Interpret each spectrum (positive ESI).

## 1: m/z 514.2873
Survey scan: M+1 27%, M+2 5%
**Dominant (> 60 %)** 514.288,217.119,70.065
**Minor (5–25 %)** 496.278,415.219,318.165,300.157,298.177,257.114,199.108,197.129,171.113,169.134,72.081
Likely formula C23H39N5O8 ([M+H]+, ion C23H40N5O8+). Likely class: Peptidomimetics. Confidence 0.98. Elutes at 292 s. Energy setting: 30.
Assigned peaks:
  70.065 = C4H8N+
  72.081 = C4H10N+
  169.134 = C9H17N2O+
  171.113 = C8H15N2O2+
  197.129 = C10H17N2O2+
  199.108 = C9H15N2O3+
  217.119 = C9H17N2O4+
  257.114 = C11H17N2O5+
  298.177 = C14H24N3O4+
  318.165 = C13H24N3O6+
  415.219 = C18H31N4O7+
  496.278 = C23H38N5O7+
  514.288 = C23H40N5O8+ precursor
Candidates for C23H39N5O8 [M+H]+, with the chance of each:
  CC(C)C(N)C(=O)N1CCCC1C(=O)NC(C(=O)N1CCCC1C(=O)NC(C(=O)O)C(C)O)C(C)O (in silico) (19%)
  not listed (81%)

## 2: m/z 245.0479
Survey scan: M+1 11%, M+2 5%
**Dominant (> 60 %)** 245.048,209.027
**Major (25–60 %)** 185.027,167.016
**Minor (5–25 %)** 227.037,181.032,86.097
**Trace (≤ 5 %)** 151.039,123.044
Best ion formula, uncertain: C10H13O5S+. Confidence 0.66. Elutes at 296 s. Energy setting: 30.
Assigned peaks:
  123.044 = C7H7O2+
  167.016 = C8H7O2S+
  181.032 = C9H9O2S+
  185.027 = C8H9O3S+
  209.027 = C10H9O3S+
  227.037 = C10H11O4S+
  245.048 = C10H13O5S+ precursor

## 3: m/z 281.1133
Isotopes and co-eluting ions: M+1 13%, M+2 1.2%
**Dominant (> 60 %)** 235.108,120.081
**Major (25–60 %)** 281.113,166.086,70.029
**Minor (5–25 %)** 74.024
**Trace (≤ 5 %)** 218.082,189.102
Composition C13H17N2O5+; not identified further. Confidence 1.00. Elutes at 305 s. Energy setting: 30.
Assigned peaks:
  70.029 = C3H4NO+
  74.024 = C2H4NO2+
  120.081 = C8H10N+
  166.086 = C9H12NO2+
  189.102 = C11H13N2O+
  235.108 = C12H15N2O3+
  281.113 = C13H17N2O5+ precursor

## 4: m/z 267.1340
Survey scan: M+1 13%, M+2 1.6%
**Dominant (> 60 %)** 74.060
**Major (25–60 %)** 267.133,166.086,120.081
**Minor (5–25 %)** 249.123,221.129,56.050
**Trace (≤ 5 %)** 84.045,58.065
C13H18N2O4, seen as [M+H]+. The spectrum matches H-Thr-Phe-OH, c1ccccc1CC(NC(=O)C(N)C(C)O)C(=O)O (MSI level 2). No standard was run, so an isomer is possible. Class: Organic acids and derivatives / Carboxylic acids and derivatives. Elutes at 291 s. Energy setting: 30.
Assigned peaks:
  56.050 = C3H6N+
  58.065 = C3H8N+
  74.060 = C3H8NO+
  84.045 = C4H6NO+
  120.081 = C8H10N+ phenylalanine immonium
  166.086 = C9H12NO2+ (piece *NC(Cc1ccccc1)C(=O)O)
  221.129 = C12H17N2O2+
  249.123 = C13H17N2O3+
  267.133 = C13H19N2O4+ precursor

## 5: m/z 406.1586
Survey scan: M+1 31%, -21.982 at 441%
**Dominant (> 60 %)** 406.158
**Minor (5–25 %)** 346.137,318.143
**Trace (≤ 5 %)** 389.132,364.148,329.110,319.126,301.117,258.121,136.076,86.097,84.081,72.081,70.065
Composition C17H25N3NaO7+; not identified further. Likely class: Carboxylic acids and derivatives. This ion alone may not settle the call. Confidence 0.92. Elutes at 298 s. Energy setting: 30.
Assigned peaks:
  70.065 = C4H8N+
  72.081 = C4H10N+
  84.081 = C5H10N+
  86.097 = C5H12N+
  136.076 = C8H10NO+
  258.121 = C12H17N3NaO2+
  301.117 = C14H18N2NaO4+
  318.143 = C14H21N3NaO4+
  319.126 = C14H20N2NaO5+
  346.137 = C15H21N3NaO5+
  364.148 = C15H23N3NaO6+
  389.132 = C17H22N2NaO7+
  406.158 = C17H25N3NaO7+ precursor

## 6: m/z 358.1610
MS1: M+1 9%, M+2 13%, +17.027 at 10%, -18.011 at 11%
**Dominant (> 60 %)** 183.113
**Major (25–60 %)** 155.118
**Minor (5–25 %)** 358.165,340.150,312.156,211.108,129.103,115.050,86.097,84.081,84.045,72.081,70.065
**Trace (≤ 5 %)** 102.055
Composition C15H24N3O7+; not identified further. Confidence 0.99. Elutes at 295 s. Energy setting: 30.
Assigned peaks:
  70.065 = C4H8N+
  72.081 = C4H10N+
  84.045 = C4H6NO+
  84.081 = C5H10N+
  86.097 = C5H12N+
  102.055 = C4H8NO2+
  115.050 = C4H7N2O2+
  129.103 = C6H13N2O+
  155.118 = C8H15N2O+
  183.113 = C9H15N2O2+
  211.108 = C10H15N2O3+
  312.156 = C14H22N3O5+
  340.150 = C15H22N3O6+
  358.165 = C15H24N3O7+ precursor

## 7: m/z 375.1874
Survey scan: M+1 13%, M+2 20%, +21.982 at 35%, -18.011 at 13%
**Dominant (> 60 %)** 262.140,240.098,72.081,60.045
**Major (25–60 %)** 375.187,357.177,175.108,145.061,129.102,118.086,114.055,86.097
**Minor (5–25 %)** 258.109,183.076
Likely formula C15H26N4O7 ([M+H]+, ion C15H27N4O7+). Likely class: Polypeptides. Confidence 0.99. Elutes at 303 s. Energy setting: 30.
Assigned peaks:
  60.045 = C2H6NO+
  72.081 = C4H10N+
  86.097 = C5H12N+
  114.055 = C5H8NO2+
  118.086 = C5H12NO2+
  129.102 = C6H13N2O+
  145.061 = C5H9N2O3+
  175.108 = C7H15N2O3+
  183.076 = C8H11N2O3+
  240.098 = C10H14N3O4+
  258.109 = C10H16N3O5+
  262.140 = C10H20N3O5+
  357.177 = C15H25N4O6+
  375.187 = C15H27N4O7+ precursor
Candidates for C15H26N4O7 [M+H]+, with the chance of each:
  CC(=O)NC(C)C(=O)NC(CO)C(=O)NCC(=O)NC(C(=O)O)C(C)C (in silico) (20%)
  not listed (80%)

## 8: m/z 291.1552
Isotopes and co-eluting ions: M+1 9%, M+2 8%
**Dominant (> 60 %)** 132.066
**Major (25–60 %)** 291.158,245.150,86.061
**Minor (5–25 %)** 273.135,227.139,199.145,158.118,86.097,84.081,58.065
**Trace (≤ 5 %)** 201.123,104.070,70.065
No confident match or formula. Elutes at 300 s. Energy setting: 30.

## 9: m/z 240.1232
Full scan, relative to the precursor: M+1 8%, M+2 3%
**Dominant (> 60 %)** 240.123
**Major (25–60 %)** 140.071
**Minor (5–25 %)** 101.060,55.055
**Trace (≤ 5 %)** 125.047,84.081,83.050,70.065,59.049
Composition C12H18NO4+; not identified further. Confidence 0.99. Elutes at 295 s. Energy setting: 30.
Assigned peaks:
  55.055 = C4H7+
  59.049 = C3H7O+
  70.065 = C4H8N+
  83.050 = C5H7O+
  101.060 = C5H9O2+
  140.071 = C7H10NO2+
  240.123 = C12H18NO4+ precursor
Candidates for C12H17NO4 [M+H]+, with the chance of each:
  CCc1c(O)c(=O)ccn1CCCCC(=O)O (in silico) (17%)
  not listed (83%)

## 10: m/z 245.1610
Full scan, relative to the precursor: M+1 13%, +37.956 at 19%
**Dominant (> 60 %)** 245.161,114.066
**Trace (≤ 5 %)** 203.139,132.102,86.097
Likely formula C10H20N4O3 ([M+H]+, ion C10H21N4O3+). Likely class: Carboxylic acids and derivatives. Confidence 0.99. Elutes at 302 s. Energy setting: 30.
Assigned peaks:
  86.097 = C5H12N+
  114.066 = C4H8N3O+
  132.102 = C6H14NO2+
  245.161 = C10H21N4O3+ precursor
Candidates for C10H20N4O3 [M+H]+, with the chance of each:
  CCC(C)C(NC(=O)CN(C)C(=N)N)C(=O)O (11%)
  CC(C)CC(NC(=O)CN(C)C(=N)N)C(=O)O (10%)
  not listed (79%)

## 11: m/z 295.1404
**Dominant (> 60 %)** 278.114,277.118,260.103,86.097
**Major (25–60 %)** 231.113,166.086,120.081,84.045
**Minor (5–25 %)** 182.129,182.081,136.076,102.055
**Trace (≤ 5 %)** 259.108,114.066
Composition C13H19N4O4+; not identified further. This ion alone may not settle the call. Confidence 0.90. Elutes at 301 s. Energy setting: 30.
Assigned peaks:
  84.045 = C4H6NO+
  86.097 = C5H12N+
  102.055 = C4H8NO2+
  114.066 = C4H8N3O+
  120.081 = C8H10N+
  136.076 = C8H10NO+
  166.086 = C9H12NO2+
  182.081 = C9H12NO3+
  182.129 = C9H16N3O+
  260.103 = C13H14N3O3+
  278.114 = C13H16N3O4+

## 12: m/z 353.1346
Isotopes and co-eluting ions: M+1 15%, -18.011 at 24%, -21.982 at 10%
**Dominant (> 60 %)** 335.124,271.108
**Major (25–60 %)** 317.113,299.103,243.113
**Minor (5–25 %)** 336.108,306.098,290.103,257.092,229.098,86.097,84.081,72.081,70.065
Composition C16H21N2O7+; not identified further. Confidence 0.93. Elutes at 305 s. Energy setting: 30.
Assigned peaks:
  70.065 = C4H8N+
  72.081 = C4H10N+
  84.081 = C5H10N+
  86.097 = C5H12N+
  229.098 = C13H13N2O2+
  243.113 = C14H15N2O2+
  257.092 = C14H13N2O3+
  271.108 = C15H15N2O3+
  290.103 = C15H16NO5+
  299.103 = C16H15N2O4+
  306.098 = C15H16NO6+
  317.113 = C16H17N2O5+
  335.124 = C16H19N2O6+
  336.108 = C16H18NO7+

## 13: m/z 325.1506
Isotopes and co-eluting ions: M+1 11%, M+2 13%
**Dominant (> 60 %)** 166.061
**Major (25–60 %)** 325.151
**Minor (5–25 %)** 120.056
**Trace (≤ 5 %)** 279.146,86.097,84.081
Formula C14H20N4O5 ([M+H]+), rings plus double bonds: 7. No structure assigned. Elutes at 295 s. Energy setting: 30.
Assigned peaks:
  120.056 = C6H6N3+
  166.061 = C7H8N3O2+
  279.146 = C13H19N4O3+
  325.151 = C14H21N4O5+ precursor

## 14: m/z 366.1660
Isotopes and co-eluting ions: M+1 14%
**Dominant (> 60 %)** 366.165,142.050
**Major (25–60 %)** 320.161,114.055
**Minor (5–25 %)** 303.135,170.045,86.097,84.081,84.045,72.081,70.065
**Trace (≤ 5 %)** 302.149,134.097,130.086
Best ion formula, uncertain: C17H24N3O6+. This ion alone may not settle the call. Confidence 0.85. Elutes at 291 s. Energy setting: 30.
Assigned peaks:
  70.065 = C4H8N+
  72.081 = C4H10N+
  84.045 = C4H6NO+
  84.081 = C5H10N+
  86.097 = C5H12N+
  114.055 = C5H8NO2+
  130.086 = C6H12NO2+
  134.097 = C9H12N+
  142.050 = C6H8NO3+
  170.045 = C7H8NO4+
  303.135 = C16H19N2O4+
  320.161 = C16H22N3O4+
  366.165 = C17H24N3O6+ precursor

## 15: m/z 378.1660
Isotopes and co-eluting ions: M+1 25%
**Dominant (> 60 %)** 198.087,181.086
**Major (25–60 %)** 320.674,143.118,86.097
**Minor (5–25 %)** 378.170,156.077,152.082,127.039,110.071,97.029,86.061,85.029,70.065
Composition C18H24N3O6+; not identified further. This ion alone may not settle the call. Confidence 0.96. Elutes at 302 s. Energy setting: 30.
Assigned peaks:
  70.065 = C4H8N+
  85.029 = C4H5O2+
  86.061 = C4H8NO+
  86.097 = C5H12N+
  97.029 = C5H5O2+
  110.071 = C5H8N3+
  127.039 = C6H7O3+
  143.118 = C7H15N2O+
  152.082 = C7H10N3O+
  156.077 = C6H10N3O2+
  181.086 = C10H13O3+
  198.087 = C8H12N3O3+
  378.170 = C18H24N3O6+ precursor

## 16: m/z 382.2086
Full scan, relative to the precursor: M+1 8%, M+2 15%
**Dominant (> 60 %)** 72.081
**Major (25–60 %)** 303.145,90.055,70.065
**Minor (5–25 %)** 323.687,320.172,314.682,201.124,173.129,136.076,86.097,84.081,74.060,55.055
Composition C17H28N5O5+; not identified further. This ion alone may not settle the call. Confidence 0.95. Elutes at 298 s. Energy setting: 30.
Assigned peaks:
  55.055 = C4H7+
  70.065 = C4H8N+
  72.081 = C4H10N+
  74.060 = C3H8NO+
  84.081 = C5H10N+
  86.097 = C5H12N+
  90.055 = C3H8NO2+
  136.076 = C8H10NO+
  173.129 = C8H17N2O2+
  201.124 = C9H17N2O3+
  303.145 = C15H19N4O3+
  320.172 = C15H22N5O3+

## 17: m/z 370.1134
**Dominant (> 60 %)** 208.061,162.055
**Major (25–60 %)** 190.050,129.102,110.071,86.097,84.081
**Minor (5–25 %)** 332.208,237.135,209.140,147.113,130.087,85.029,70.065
Likely formula C16H19NO9 ([M+H]+, ion C16H20NO9+). Confidence 0.94. Elutes at 305 s. Energy setting: 30.
Assigned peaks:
  70.065 = C4H8N+
  84.081 = C5H10N+
  85.029 = C4H5O2+
  86.097 = C5H12N+
  130.087 = C6H12NO2+
  162.055 = C9H8NO2+
  190.050 = C10H8NO3+
  208.061 = C10H10NO4+
Candidates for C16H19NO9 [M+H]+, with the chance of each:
  7-hydroxy-2-oxindole-3-acetic acid beta-glucoside, O=C(O)CC1C(=O)Nc2c(OC3OC(CO)C(O)C(O)C3O)cccc21 (21%)
  not listed (79%)

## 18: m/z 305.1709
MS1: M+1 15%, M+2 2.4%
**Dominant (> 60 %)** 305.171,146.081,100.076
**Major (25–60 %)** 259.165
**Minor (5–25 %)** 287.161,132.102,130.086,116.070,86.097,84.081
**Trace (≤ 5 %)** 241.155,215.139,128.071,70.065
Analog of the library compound (CC(NC(C(=O)O)C(C)O)C(=O)O); mass difference +113.0841, +C6H11NO. 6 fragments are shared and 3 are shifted. Likely C13H24N2O6, observed as [M+H]+. The formula is firmer than the structure. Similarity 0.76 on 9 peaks. Elutes at 294 s. Energy setting: 30.
Assigned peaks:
  84.081 = C5H10N+
  100.076 = C5H10NO+
  128.071 = C6H10NO2+
  146.081 = C6H12NO3+
  215.139 = C10H19N2O3+
  241.155 = C12H21N2O3+
  259.165 = C12H23N2O4+
  287.161 = C13H23N2O5+
  305.171 = C13H25N2O6+ precursor

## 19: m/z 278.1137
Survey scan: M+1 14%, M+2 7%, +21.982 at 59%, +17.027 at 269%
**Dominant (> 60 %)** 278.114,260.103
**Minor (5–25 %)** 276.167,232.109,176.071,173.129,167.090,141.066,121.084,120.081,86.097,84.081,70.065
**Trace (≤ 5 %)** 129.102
Composition C13H16N3O4+; not identified further. Confidence 0.95. Elutes at 302 s. Energy setting: 30.
Assigned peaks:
  70.065 = C4H8N+
  84.081 = C5H10N+
  86.097 = C5H12N+
  120.081 = C8H10N+
  141.066 = C6H9N2O2+
  176.071 = C10H10NO2+
  260.103 = C13H14N3O3+
  278.114 = C13H16N3O4+ precursor

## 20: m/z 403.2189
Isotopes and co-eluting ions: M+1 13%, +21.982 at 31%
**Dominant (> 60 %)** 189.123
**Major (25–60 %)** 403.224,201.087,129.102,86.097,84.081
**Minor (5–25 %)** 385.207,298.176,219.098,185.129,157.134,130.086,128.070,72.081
Likely formula C17H30N4O7 ([M+H]+, ion C17H31N4O7+). Likely class: Carboxylic acids and derivatives. Confidence 0.99. Elutes at 300 s. Energy setting: 30.
Assigned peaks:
  72.081 = C4H10N+
  84.081 = C5H10N+
  86.097 = C5H12N+
  128.070 = C6H10NO2+
  129.102 = C6H13N2O+
  130.086 = C6H12NO2+
  157.134 = C8H17N2O+
  185.129 = C9H17N2O2+
  189.123 = C8H17N2O3+
  201.087 = C8H13N2O4+
  219.098 = C8H15N2O5+
  298.176 = C14H24N3O4+
  385.207 = C17H29N4O6+
  403.224 = C17H31N4O7+ precursor

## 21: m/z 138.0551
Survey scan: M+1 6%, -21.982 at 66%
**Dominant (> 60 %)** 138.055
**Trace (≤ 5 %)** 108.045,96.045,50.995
Composition C7H8NO2+; not identified further. Confidence 1.00. Elutes at 294 s. Energy setting: 30.
Assigned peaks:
  96.045 = C5H6NO+
  108.045 = C6H6NO+
  138.055 = C7H8NO2+ precursor

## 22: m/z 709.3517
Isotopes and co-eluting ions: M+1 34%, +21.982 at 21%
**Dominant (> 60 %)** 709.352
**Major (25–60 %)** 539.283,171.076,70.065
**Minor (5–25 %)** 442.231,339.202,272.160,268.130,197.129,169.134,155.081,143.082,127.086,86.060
Likely formula C31H48N8O11 ([M+H]+, ion C31H49N8O11+). Likely class: Polypeptides. Confidence 0.93. Elutes at 304 s. Energy setting: 30.
Assigned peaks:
  70.065 = C4H8N+
  86.060 = C4H8NO+
  127.086 = C6H11N2O+
  143.082 = C6H11N2O2+
  155.081 = C7H11N2O2+
  169.134 = C9H17N2O+
  171.076 = C7H11N2O3+
  197.129 = C10H17N2O2+
  268.130 = C12H18N3O4+
  272.160 = C12H22N3O4+
  442.231 = C19H32N5O7+
  539.283 = C24H39N6O8+
  709.352 = C31H49N8O11+ precursor

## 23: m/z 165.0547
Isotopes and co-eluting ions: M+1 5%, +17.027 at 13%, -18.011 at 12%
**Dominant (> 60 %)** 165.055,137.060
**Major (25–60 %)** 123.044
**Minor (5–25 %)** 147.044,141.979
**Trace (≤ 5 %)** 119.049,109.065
Composition C9H9O3+; not identified further. Confidence 1.00. Elutes at 296 s. Energy setting: 30.
Assigned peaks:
  109.065 = C7H9O+
  123.044 = C7H7O2+
  137.060 = C8H9O2+
  147.044 = C9H7O2+
  165.055 = C9H9O3+ precursor

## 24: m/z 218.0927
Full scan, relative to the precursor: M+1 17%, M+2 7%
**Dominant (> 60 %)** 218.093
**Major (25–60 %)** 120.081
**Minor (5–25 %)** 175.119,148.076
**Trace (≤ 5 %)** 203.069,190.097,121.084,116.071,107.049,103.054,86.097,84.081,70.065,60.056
Likely formula C11H11N3O2 ([M+H]+, ion C11H12N3O2+). Likely class: Carboxylic acids and derivatives. Confidence 0.97. Elutes at 299 s. Energy setting: 30.
Assigned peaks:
  70.065 = C4H8N+
  103.054 = C8H7+
  107.049 = C7H7O+
  120.081 = C8H10N+
  148.076 = C9H10NO+
  190.097 = C10H12N3O+
  218.093 = C11H12N3O2+ precursor
Candidates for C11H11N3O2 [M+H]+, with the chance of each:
  CN1C(=N)NC(=O)C1=Cc1ccc(O)cc1 (13%)
  not listed (87%)

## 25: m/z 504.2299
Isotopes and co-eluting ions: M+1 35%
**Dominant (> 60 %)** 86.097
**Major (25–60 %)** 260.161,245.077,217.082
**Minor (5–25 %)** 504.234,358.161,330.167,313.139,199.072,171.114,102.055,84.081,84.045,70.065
Likely formula C20H33N5O10 ([M+H]+, ion C20H34N5O10+). Likely class: Polypeptides. Confidence 0.99. Elutes at 293 s. Energy setting: 30.
Assigned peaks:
  70.065 = C4H8N+
  84.045 = C4H6NO+
  84.081 = C5H10N+
  86.097 = C5H12N+
  102.055 = C4H8NO2+
  171.114 = C8H15N2O2+
  199.072 = C8H11N2O4+
  217.082 = C8H13N2O5+
  245.077 = C9H13N2O6+
  260.161 = C11H22N3O4+
  313.139 = C14H21N2O6+
  330.167 = C14H24N3O6+
  358.161 = C15H24N3O7+
  504.234 = C20H34N5O10+ precursor

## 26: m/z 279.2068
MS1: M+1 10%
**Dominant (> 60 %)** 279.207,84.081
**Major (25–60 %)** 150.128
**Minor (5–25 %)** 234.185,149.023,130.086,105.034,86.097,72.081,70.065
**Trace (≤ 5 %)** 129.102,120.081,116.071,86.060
Composition C16H27N2O2+; not identified further. Likely class: Carboxylic acids and derivatives. Confidence 0.99. Elutes at 298 s. Energy setting: 30.
Assigned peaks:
  70.065 = C4H8N+
  72.081 = C4H10N+
  84.081 = C5H10N+
  86.060 = C4H8NO+
  86.097 = C5H12N+
  105.034 = C7H5O+
  116.071 = C5H10NO2+
  120.081 = C8H10N+
  129.102 = C6H13N2O+
  130.086 = C6H12NO2+
  150.128 = C10H16N+
  234.185 = C15H24NO+
  279.207 = C16H27N2O2+ precursor

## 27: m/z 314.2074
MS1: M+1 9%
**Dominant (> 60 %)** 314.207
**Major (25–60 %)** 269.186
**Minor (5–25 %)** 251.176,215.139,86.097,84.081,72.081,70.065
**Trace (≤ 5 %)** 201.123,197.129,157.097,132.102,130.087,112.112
Likely formula C15H27N3O4 ([M+H]+, ion C15H28N3O4+). Confidence 0.80. Elutes at 304 s. Energy setting: 30.
Assigned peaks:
  70.065 = C4H8N+
  72.081 = C4H10N+
  84.081 = C5H10N+
  86.097 = C5H12N+
  112.112 = C7H14N+
  130.087 = C6H12NO2+
  132.102 = C6H14NO2+
  157.097 = C7H13N2O2+
  197.129 = C10H17N2O2+
  201.123 = C9H17N2O3+
  215.139 = C10H19N2O3+
  251.176 = C14H23N2O2+
  269.186 = C14H25N2O3+
  314.207 = C15H28N3O4+ precursor

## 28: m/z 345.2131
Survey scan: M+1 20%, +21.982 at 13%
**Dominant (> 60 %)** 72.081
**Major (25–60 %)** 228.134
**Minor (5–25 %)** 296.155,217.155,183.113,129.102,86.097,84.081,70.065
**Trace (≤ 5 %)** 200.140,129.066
Likely formula C15H28N4O5 ([M+H]+, ion C15H29N4O5+). Likely class: Polypeptides. Confidence 0.99. Elutes at 296 s. Energy setting: 30.
Assigned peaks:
  70.065 = C4H8N+
  72.081 = C4H10N+
  84.081 = C5H10N+
  86.097 = C5H12N+
  129.066 = C5H9N2O2+
  129.102 = C6H13N2O+
  183.113 = C9H15N2O2+
  217.155 = C10H21N2O3+
  228.134 = C10H18N3O3+

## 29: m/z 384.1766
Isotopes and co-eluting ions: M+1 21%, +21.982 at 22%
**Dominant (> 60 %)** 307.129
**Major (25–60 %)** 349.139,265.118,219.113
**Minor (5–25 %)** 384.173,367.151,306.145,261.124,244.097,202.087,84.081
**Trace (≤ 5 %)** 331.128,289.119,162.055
Composition C17H26N3O7+; not identified further. Likely class: Carboxylic acids and derivatives. Confidence 0.94. Elutes at 298 s. Energy setting: 30.
Assigned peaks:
  84.081 = C5H10N+
  162.055 = C9H8NO2+
  202.087 = C12H12NO2+
  219.113 = C12H15N2O2+
  244.097 = C14H14NO3+
  261.124 = C14H17N2O3+
  265.118 = C13H17N2O4+
  289.119 = C15H17N2O4+
  306.145 = C15H20N3O4+
  307.129 = C15H19N2O5+
  349.139 = C17H21N2O6+
  367.151 = C17H23N2O7+
  384.173 = C17H26N3O7+ precursor

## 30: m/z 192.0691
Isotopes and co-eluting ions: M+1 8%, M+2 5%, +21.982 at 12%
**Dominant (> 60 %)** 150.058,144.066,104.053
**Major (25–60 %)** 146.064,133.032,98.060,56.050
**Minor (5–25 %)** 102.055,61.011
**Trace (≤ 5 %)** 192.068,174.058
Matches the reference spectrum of N-acetyl-dl-methionine. Formula C7H13NO3S, ion [M+H]+, structure CSCCC(N=C(C)O)C(=O)O. The spectrum does not separate it from CCCC(=O)NC(CS)C(=O)O. Belongs to Carboxylic acids and derivatives. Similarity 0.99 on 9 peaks. Elutes at 295 s. Energy setting: 30.
Assigned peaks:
  56.050 = C3H6N+
  61.011 = C2H5S+
  98.060 = C5H8NO+
  102.055 = C4H8NO2+
  104.053 = C4H10NS+
  133.032 = C5H9O2S+
  144.066 = C6H10NO3+
  146.064 = C6H12NOS+
  150.058 = C5H12NO2S+
  192.068 = C7H14NO3S+ precursor

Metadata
MS platform: Thermo Q Exactive Orbitrap
Preparation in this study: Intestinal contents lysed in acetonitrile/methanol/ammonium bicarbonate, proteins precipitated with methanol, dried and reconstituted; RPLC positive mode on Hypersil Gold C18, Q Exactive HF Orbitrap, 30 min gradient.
Run type: pooled QC
This injection: chromatography: Reversed phase; Thermo Hypersil GOLD aQ (100 x 2.1mm,1.9um); material: Feces
Title: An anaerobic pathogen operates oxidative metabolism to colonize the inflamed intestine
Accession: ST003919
